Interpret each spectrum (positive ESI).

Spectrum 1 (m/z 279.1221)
strong (>30%): 156.091 143.087 142.076 129.067 128.061 115.053 [C9H7+] 105.069 [C8H9+] 91.054 [C7H7+] 79.054 [C6H7+] 77.038 [C6H5+]
ID: C15H19O5+; most likely C15H18O5 as [M+H]+. No structure assigned. RT 217 s.

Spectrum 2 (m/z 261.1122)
strong (>30%): 143.084 [C11H11+] 133.098 131.082 121.064 [C8H9O+] 119.087 105.069 [C8H9+] 95.085 [C7H11+] 93.069 [C7H9+] 91.054 [C7H7+] 81.071 [C6H9+]
ID: C15H17O4+; most likely C15H16O4 as [M+H]+. No structure assigned. RT 201 s.

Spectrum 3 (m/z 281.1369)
strong (>30%): 187.073 [C12H11O2+ loss of C3H10O3] 143.085 [C11H11+] 142.076 131.083 129.069 128.061 115.053 [C9H7+] 105.070 [C8H9+] 91.053 [C7H7+] 79.054 [C6H7+]
ID: C15H21O5+; most likely C15H20O5 as [M+H]+. No structure assigned. Class: Prenol lipids. RT 197 s.
Candidates for C15H20O5 [M+H]+, with the chance of each: 0.25 Artemisitene, C=C1C(=O)OC2OC3(C)CCC4C(C)CCC1C24OO3 | 0.75 something else

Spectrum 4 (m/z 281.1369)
strong (>30%): 187.074 [C12H11O2+ loss of C3H10O3] 157.100 [C12H13+]
medium (5-30%): 156.093 143.083 [C11H11+] 142.078 131.083 128.059 119.085 [C9H11+] 105.069 [C8H9+] 91.056
ID: C15H21O5+; most likely C15H20O5 as [M+H]+. No structure assigned. RT 200 s.

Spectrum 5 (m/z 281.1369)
strong (>30%): 187.075 [C12H11O2+ loss of C3H10O3] 157.100 [C12H13+]
medium (5-30%): 188.079 156.091 143.083 [C11H11+] 133.099 131.084 119.085 [C9H11+] 105.069 [C8H9+] 91.054 [C7H7+]
ID: C15H21O5+; most likely C15H20O5 as [M+H]+. No structure assigned. RT 204 s.

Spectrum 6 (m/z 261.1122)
strong (>30%): 141.067 129.070 119.084 [C9H11+] 105.069 [C8H9+] 91.054 [C7H7+] 81.068 79.055 [C6H7+] 77.038 [C6H5+] 67.055 [C5H7+] 55.054 [C4H7+]
ID: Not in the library, but it fragments like 3-methylidene-4-[(E)-3-methyl-4-(4-methyl-5-oxooxolan-2-yl)but-2-enyl]oxolan-2-one (C=C1C(=O)OCC1CC=C(C)CC1CC(C)C(=O)O1) offset by -4.0313 = -H4. That gives C15H16O4 ([M+H]+). The scaffold is a hypothesis. RT 196 s.

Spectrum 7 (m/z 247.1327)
strong (>30%): 229.121 [C15H17O2+ loss of H2O] 173.127 173.094 [C12H13O+ loss of C3H6O2] 159.080 [C11H11O+ loss of C4H8O2] 133.099 122.108 121.100 119.084 [C9H11+] 105.069 [C8H9+] 93.069 [C7H9+]
ID: Composition C15H19O3+; not identified further. RT 225 s.

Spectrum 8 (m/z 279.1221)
strong (>30%): 142.076 131.084 129.069 128.061 121.065 [C8H9O+] 119.083 105.069 [C8H9+] 93.070 [C7H9+] 91.054 [C7H7+] 79.055 [C6H7+]
ID: C15H19O5+; most likely C15H18O5 as [M+H]+. No structure assigned. RT 199 s.

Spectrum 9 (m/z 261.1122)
strong (>30%): 141.068 [C11H9+] 128.060 105.071 [C8H9+] 93.069 [C7H9+] 91.054 [C7H7+] 81.069 [C6H9+] 79.053 [C6H7+] 77.039 [C6H5+] 67.056 55.055 [C4H7+]
ID: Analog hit: 3-methylidene-4-[(E)-3-methyl-4-(4-methyl-5-oxooxolan-2-yl)but-2-enyl]oxolan-2-one | C=C1C(=O)OCC1CC=C(C)CC1CC(C)C(=O)O1 | [M+H]+ | delta -4.0313 | -H4. So [M+H]+ of C15H16O4. The link is tentative. RT 201 s.

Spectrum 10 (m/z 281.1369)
strong (>30%): 187.073 [C12H11O2+ loss of C3H10O3] 143.083 142.076 131.084 129.069 128.061 115.054 [C9H7+] 105.069 [C8H9+] 91.054 [C7H7+]
medium (5-30%): 141.071
ID: C15H21O5+; most likely C15H20O5 as [M+H]+. No structure assigned. Class: Prenol lipids. RT 200 s.
Candidates for C15H20O5 [M+H]+, with the chance of each: 0.25 Artemisitene, C=C1C(=O)OC2OC3(C)CCC4C(C)CCC1C24OO3 | 0.75 something else

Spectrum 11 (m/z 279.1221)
strong (>30%): 142.076 141.069 [C11H9+] 129.068 128.061 119.083 117.069 [C9H9+] 115.053 [C9H7+] 105.069 [C8H9+] 91.054 [C7H7+] 79.055 [C6H7+]
ID: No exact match. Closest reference: 3-methylidene-4-[(E)-3-methyl-4-(4-methyl-5-oxooxolan-2-yl)but-2-enyl]oxolan-2-one, C=C1C(=O)OCC1CC=C(C)CC1CC(C)C(=O)O1 ([M+H]+ 265.1434), shifted by +13.9793 (+O -H2). Likely C15H18O5, observed as [M+H]+. The formula is firmer than the structure. RT 229 s.

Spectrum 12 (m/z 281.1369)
strong (>30%): 187.074 [C12H11O2+ loss of C3H10O3] 157.097 143.085 [C11H11+] 105.069 [C8H9+]
medium (5-30%): 142.076 131.085 129.068 128.061 107.084 [C8H11+] 91.053 [C7H7+]
ID: C15H21O5+; most likely C15H20O5 as [M+H]+. No structure assigned. RT 196 s.

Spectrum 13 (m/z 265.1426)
strong (>30%): 229.121 [C15H17O2+ loss of 2 H2O] 201.127 [C14H17O+ loss of CH2O2 + H2O] 189.090 [C12H13O2+ loss of C3H8O2] 173.093 161.094 159.114 145.101 135.081 [C9H11O+] 119.083 105.071 [C8H9+]
ID: Composition C15H21O4+; not identified further. RT 224 s.

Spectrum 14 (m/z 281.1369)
strong (>30%): 187.074 [C12H11O2+ loss of C3H10O3] 143.082 142.075 131.085 129.068 128.061 119.083 [C9H11+] 115.052 [C9H7+] 105.068 [C8H9+] 91.054 [C7H7+]
ID: C15H21O5+; most likely C15H20O5 as [M+H]+. No structure assigned. Class: Prenol lipids. RT 204 s.
Candidates for C15H20O5 [M+H]+, with the chance of each: 0.25 Artemisitene, C=C1C(=O)OC2OC3(C)CCC4C(C)CCC1C24OO3 | 0.75 something else

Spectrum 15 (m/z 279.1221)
strong (>30%): 187.076 [C12H11O2+ loss of C3H8O3] 157.099 143.084 [C11H11+] 131.085 129.067 119.085 [C9H11+] 105.071 [C8H9+] 91.054 [C7H7+]
medium (5-30%): 159.079 [C11H11O+] 93.070 [C7H9+]
ID: C15H19O5+; most likely C15H18O5 as [M+H]+. No structure assigned. RT 216 s.

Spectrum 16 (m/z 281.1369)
strong (>30%): 143.084 [C11H11+] 142.075 141.068 [C11H9+] 129.070 128.061 119.082 105.069 [C8H9+] 91.055 [C7H7+] 79.054 [C6H7+] 69.033 [C4H5O+]
ID: C15H21O5+; most likely C15H20O5 as [M+H]+. No structure assigned. RT 234 s.
Candidates for C15H20O5 [M+H]+, with the chance of each: 0.25 Artemisitene, C=C1C(=O)OC2OC3(C)CCC4C(C)CCC1C24OO3 | 0.75 something else

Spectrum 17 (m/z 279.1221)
strong (>30%): 143.084 [C11H11+] 142.074 133.099 129.066 123.080 [C8H11O+] 117.070 [C9H9+] 105.069 [C8H9+] 95.084 [C7H11+] 91.055 81.069 [C6H9+]
ID: C15H19O5+; most likely C15H18O5 as [M+H]+. No structure assigned. RT 223 s.

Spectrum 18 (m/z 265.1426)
strong (>30%): 131.084 129.067 128.061 105.069 [C8H9+] 91.054 [C7H7+] 79.053 [C6H7+] 67.054 [C5H7+]
medium (5-30%): 143.085 [C11H11+] 135.080 [C9H11O+] 117.066
ID: C15H21O4+; most likely C15H20O4 as [M+H]+. No structure assigned. Class: Prenol lipids. RT 224 s.
Candidates for C15H20O4 [M+H]+, with the chance of each: 0.28 C=C1C(=O)OCC1CC=C(C)CC1CC(C)C(=O)O1 | 0.72 something else

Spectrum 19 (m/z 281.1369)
strong (>30%): 187.075 [C12H11O2+ loss of C3H10O3] 157.100 [C12H13+] 143.084 [C11H11+]
medium (5-30%): 159.079 [C11H11O+] 142.075 133.099 131.084 119.084 [C9H11+] 105.069 [C8H9+] 91.053 [C7H7+]
ID: C15H21O5+; most likely C15H20O5 as [M+H]+. No structure assigned. RT 209 s.

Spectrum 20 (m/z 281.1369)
strong (>30%): 171.115 [C13H15+] 156.090 145.099 143.084 [C11H11+] 131.085 123.115 [C9H15+] 119.084 [C9H11+] 105.069 [C8H9+] 91.054 [C7H7+] 81.070 [C6H9+]
ID: C15H21O5+; most likely C15H20O5 as [M+H]+. No structure assigned. RT 227 s.
Candidates for C15H20O5 [M+H]+, with the chance of each: 0.14 CC1=C2CCC(C)C3CCC4(C)OOC23C(OC1=O)O4 | 0.86 something else

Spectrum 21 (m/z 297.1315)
strong (>30%): 154.076 153.068 [C12H9+] 142.076 141.069 [C11H9+] 129.068 128.061 117.069 [C9H9+] 105.069 [C8H9+] 91.054 [C7H7+] 79.055 [C6H7+]
ID: C15H21O6+; most likely C15H20O6 as [M+H]+. No structure assigned. RT 233 s.

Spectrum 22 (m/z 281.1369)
strong (>30%): 142.076 141.067 128.061 117.069 [C9H9+] 105.070 [C8H9+] 91.054 [C7H7+] 81.071 [C6H9+] 79.054 [C6H7+]
medium (5-30%): 129.069 119.084 [C9H11+]
ID: C15H21O5+; most likely C15H20O5 as [M+H]+. No structure assigned. Class: Prenol lipids. RT 227 s.
Candidates for C15H20O5 [M+H]+, with the chance of each: 0.25 Artemisitene, C=C1C(=O)OC2OC3(C)CCC4C(C)CCC1C24OO3 | 0.75 something else

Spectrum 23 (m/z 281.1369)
strong (>30%): 143.083 142.075 131.083 129.069 128.062 119.085 [C9H11+] 105.069 [C8H9+] 91.054 [C7H7+] 81.070 [C6H9+] 79.053 [C6H7+]
ID: C15H21O5+; most likely C15H20O5 as [M+H]+. No structure assigned. RT 221 s.

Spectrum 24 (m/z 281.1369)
strong (>30%): 203.105 [C13H15O2+ loss of C2H6O3] 187.075 [C12H11O2+ loss of C3H10O3]
medium (5-30%): 245.116 [C15H17O3+ loss of 2 H2O] 227.105 [C15H15O2+ loss of 3 H2O] 217.121 [C14H17O2+ loss of CH2O2 + H2O] 199.107 188.081 175.111 [C12H15O+] 171.114 157.100 [C12H13+]
ID: C15H21O5+; most likely C15H20O5 as [M+H]+. No structure assigned. Class: Prenol lipids. RT 203 s.
Candidates for C15H20O5 [M+H]+, with the chance of each: 0.25 Artemisitene, C=C1C(=O)OC2OC3(C)CCC4C(C)CCC1C24OO3 | 0.03 C=C1C(=O)OC2C1CCC(C)C1(CCC(=O)O1)C2(C)O | 0.72 something else

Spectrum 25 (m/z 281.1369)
strong (>30%): 245.113 227.107 [C15H15O2+ loss of 3 H2O] 217.121 [C14H17O2+ loss of CH2O2 + H2O] 203.103 199.110 [C14H15O+ loss of CH6O4] 175.110 [C12H15O+] 171.114 157.101 [C12H13+] 123.116 [C9H15+] 99.045 [C5H7O2+]
ID: C15H21O5+; most likely C15H20O5 as [M+H]+. No structure assigned. RT 226 s.
Candidates for C15H20O5 [M+H]+, with the chance of each: 0.24 Artemisitene, C=C1C(=O)OC2OC3(C)CCC4C(C)CCC1C24OO3 | 0.76 something else

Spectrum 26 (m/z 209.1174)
strong (>30%): 166.026 131.084 107.083 105.069 [C8H9+] 93.069 [C7H9+] 91.054 [C7H7+] 81.070 [C6H9+] 79.054 [C6H7+] 67.054 [C5H7+] 55.018 [C3H3O+]
ID: Composition C12H17O3+; not identified further. RT 235 s.

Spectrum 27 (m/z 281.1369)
strong (>30%): 187.073 [C12H11O2+ loss of C3H10O3]
medium (5-30%): 245.115 [C15H17O3+ loss of 2 H2O] 227.106 [C15H15O2+ loss of 3 H2O] 217.122 [C14H17O2+ loss of CH2O2 + H2O] 203.105 [C13H15O2+ loss of C2H6O3] 199.110 [C14H15O+ loss of CH6O4] 175.109 171.115 [C13H15+] 157.100 [C12H13+] 119.084 [C9H11+]
ID: C15H21O5+; most likely C15H20O5 as [M+H]+. No structure assigned. Class: Prenol lipids. RT 200 s.
Candidates for C15H20O5 [M+H]+, with the chance of each: 0.25 Artemisitene, C=C1C(=O)OC2OC3(C)CCC4C(C)CCC1C24OO3 | 0.03 C=C1C(=O)OC2C1CCC(C)C1(CCC(=O)O1)C2(C)O | 0.72 something else

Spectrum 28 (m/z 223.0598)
strong (>30%): 133.027 [C8H5O2+ loss of C3H6O3] 105.033 [C7H5O+] 91.053 79.054 [C6H7+] 78.047 77.038 [C6H5+]
medium (5-30%): 162.032 134.036 123.041 105.067
ID: Level 3: C11H10O5 | [M+H]+ | Isofraxidin or isomer | COc1cc2ccc(=O)oc2c(OC)c1O Could also be Fraxidin (COc1cc2ccc(=O)oc2c(O)c1OC). Class: Phenylpropanoids and polyketides / Coumarins and derivatives. RT 214 s.

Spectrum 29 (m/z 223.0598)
strong (>30%): 134.035 133.027 [C8H5O2+ loss of C3H6O3] 106.041 105.032 [C7H5O+] 91.054 78.047 77.039 [C6H5+]
medium (5-30%): 162.029 123.044 [C7H7O2+] 79.054 [C6H7+]
ID: Level 3: C11H10O5 | [M+H]+ | Isofraxidin or isomer | O(C)c1c(O)c(OC)cc2ccc(=O)oc12 Alternative with the same formula: Fraxidin (COc1cc2ccc(=O)oc2c(O)c1OC). RT 216 s.

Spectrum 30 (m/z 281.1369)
strong (>30%): 171.115 [C13H15+] 157.100 [C12H13+] 143.084 [C11H11+] 133.098 131.085 129.069 119.085 [C9H11+] 105.067 91.054 [C7H7+] 69.033 [C4H5O+]
ID: C15H21O5+; most likely C15H20O5 as [M+H]+. No structure assigned. RT 233 s.
Candidates for C15H20O5 [M+H]+, with the chance of each: 0.14 CC1=C2CCC(C)C3CCC4(C)OOC23C(OC1=O)O4 | 0.86 something else

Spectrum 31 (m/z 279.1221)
strong (>30%): 187.102 187.073 [C12H11O2+ loss of C3H8O3] 157.099 [C12H13+] 145.100 143.085 [C11H11+] 131.084 121.066 119.085 [C9H11+] 93.070 [C7H9+] 91.053 [C7H7+]
ID: C15H19O5+; most likely C15H18O5 as [M+H]+. No structure assigned. RT 199 s.

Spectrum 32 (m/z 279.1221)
strong (>30%): 129.070 128.061 119.084 [C9H11+] 115.054 [C9H7+] 105.069 [C8H9+] 95.085 [C7H11+] 91.054 [C7H7+] 79.053 [C6H7+] 67.054 [C5H7+] 55.054 [C4H7+]
ID: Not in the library, but it fragments like 3-methylidene-4-[(E)-3-methyl-4-(4-methyl-5-oxooxolan-2-yl)but-2-enyl]oxolan-2-one (C=C1C(=O)OCC1CC=C(C)CC1CC(C)C(=O)O1) offset by +13.9793 = +O -H2. That gives C15H18O5 ([M+H]+). Most simply CH2 oxidized to a carbonyl, position undetermined. The formula is firmer than the structure. RT 223 s.

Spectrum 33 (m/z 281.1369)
strong (>30%): 263.126 [C15H19O4+ loss of H2O] 245.116 [C15H17O3+ loss of 2 H2O] 227.104 [C15H15O2+ loss of 3 H2O] 217.121 [C14H17O2+ loss of CH2O2 + H2O] 203.107 [C13H15O2+ loss of C2H6O3] 199.109 [C14H15O+ loss of CH6O4] 187.076 [C12H11O2+ loss of C3H10O3] 175.110 [C12H15O+] 157.098 123.115 [C9H15+]
ID: C15H21O5+; most likely C15H20O5 as [M+H]+. No structure assigned. Class: Prenol lipids. RT 221 s.
Candidates for C15H20O5 [M+H]+, with the chance of each: 0.24 Artemisitene, C=C1C(=O)OC2OC3(C)CCC4C(C)CCC1C24OO3 | 0.03 C=C1C(=O)OC2C1CCC(C)C1(CCC(=O)O1)C2(C)O | 0.73 something else

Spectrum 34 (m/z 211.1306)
strong (>30%): 107.083 105.069 [C8H9+] 95.048 [C6H7O+] 93.071 [C7H9+] 91.055 81.069 [C6H9+] 79.053 [C6H7+] 67.055 [C5H7+] 55.018 [C3H3O+]
medium (5-30%): 55.053 [C4H7+]
ID: C12H19O3+; most likely C12H18O3 as [M+H]+. No structure assigned. RT 202 s.

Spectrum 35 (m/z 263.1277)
strong (>30%): 129.068 128.060 105.070 [C8H9+] 93.069 [C7H9+] 91.054 [C7H7+] 83.050 79.054 [C6H7+] 67.054 [C5H7+] 55.056 55.018 [C3H3O+]
ID: Composition C15H19O4+; not identified further. RT 235 s.

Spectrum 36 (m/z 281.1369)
strong (>30%): 187.075 [C12H11O2+ loss of C3H10O3] 143.084 [C11H11+] 142.076 131.084 129.069 128.060 119.084 [C9H11+] 115.054 [C9H7+] 105.069 [C8H9+] 91.054 [C7H7+]
ID: C15H21O5+; most likely C15H20O5 as [M+H]+. No structure assigned. RT 210 s.
Candidates for C15H20O5 [M+H]+, with the chance of each: 0.25 Artemisitene, C=C1C(=O)OC2OC3(C)CCC4C(C)CCC1C24OO3 | 0.75 something else

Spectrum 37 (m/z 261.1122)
strong (>30%): 141.068 129.069 128.061 105.069 [C8H9+] 93.069 [C7H9+] 91.054 [C7H7+] 79.054 [C6H7+] 77.038 [C6H5+]
medium (5-30%): 115.055 [C9H7+] 55.018 [C3H3O+]
ID: C15H17O4+; most likely C15H16O4 as [M+H]+. No structure assigned. RT 205 s.

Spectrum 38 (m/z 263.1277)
strong (>30%): 191.108 181.121 [C11H17O2+ loss of C4H2O2] 173.094 [C12H13O+ loss of C3H6O3] 163.110 [C11H15O+] 145.101 131.084 119.083 111.075 111.043 [C6H7O2+] 107.083
ID: Composition C15H19O4+; not identified further. RT 234 s.

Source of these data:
Source: Sarcandra hainanensis
Instrument: 6520B Q-TOF LC/MS
Preparation in this study: Plant extract analysed by UPLC-MS/MS on an Agilent 6520B Q-TOF in positive mode, with separate acquisitions for precursor ranges 200-400, 400-600 and 600-1000.
Sample metadata: material: plant extract
Project: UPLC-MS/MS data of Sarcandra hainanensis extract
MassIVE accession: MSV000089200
